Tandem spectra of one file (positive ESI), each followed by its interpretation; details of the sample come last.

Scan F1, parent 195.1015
# large (30-100%)
95.0487 [C6H7O+],107.0485 [C7H7O+],135.0441 [C8H7O2+]
# medium (10-30%)
77.0383 [C6H5+],111.0441 [C6H7O2+],121.0294 [C7H5O2+],136.0466,149.0606 [C9H9O2+]
# small (0-10%)
79.0162,80.0144,83.0279,84.9376,86.9594,91.0532 [C7H7+],96.0185,96.0461,108.0514,113.9627,119.0839,123.0813 [C8H11O+],132.0630,139.0385 [C7H7O3+],150.0666,151.9348,165.9805,179.0824,186.9325,188.9284
Annotation: Ion C11H15O3+, likely [M+H]+ of C11H14O3; structure open. Estimated probability 0.94. RT 332 s.
Structure candidates for C11H14O3 [M+H]+, most likely first: 17% Ethyl 4-ethoxybenzoate, CCOC(=O)c1ccc(OCC)cc1 | 3% 1-(4-ethoxyphenyl)-2-methoxyethanone, CCOc1ccc(C(=O)COC)cc1 | 80% something else

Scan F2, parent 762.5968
# large (30-100%)
184.0730 [C5H15NO4P+]
# medium (10-30%)
125.0027,185.0758,540.7883
# small (0-10%)
115.9587,116.9954,152.9748,213.0620,217.1062 [C10H17O5+],254.9323,349.9464,364.9212,391.2050,424.2436 [C19H39NO7P+],425.0176,492.9756,525.9984,587.1198,659.0021,664.9485,673.0258,702.0450,759.2873,759.6377
Annotation: phosphatidylcholine; PC 34:0; C42H84NO8P; [M+H]+. RT 379 s.

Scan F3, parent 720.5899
# large (30-100%)
184.0736 [C5H15NO4P+]
# medium (10-30%)
86.0955 [C5H12N+],185.0741
# small (0-10%)
184.0265,186.0812,211.1472 [C16H19+],455.2000,457.7945,503.3252,536.1844,543.2928,587.1490,678.0011
Annotation: ether phosphatidylcholine; PC O-32:0; C40H82NO7P; [M+H]+. Only the total of carbons and double bonds is known. RT 391 s.

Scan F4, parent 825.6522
# large (30-100%)
184.0734,642.5796,766.5740 [C42H82NNaO7P+]
# medium (10-30%)
86.0961 [C5H12N+],767.5764,825.6492 [C45H91N2NaO7P+ precursor]
# small (0-10%)
146.9806,643.5822,768.5832 [C42H84NNaO7P+]
Annotation: The ion is C45H91N2NaO7P+. Estimated probability 0.92. RT 421 s.

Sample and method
Acquired on: maXis
Run type: blank
Method: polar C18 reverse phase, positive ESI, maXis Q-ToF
Dataset: Human-associated bacteria cultured with bile acids
Tags: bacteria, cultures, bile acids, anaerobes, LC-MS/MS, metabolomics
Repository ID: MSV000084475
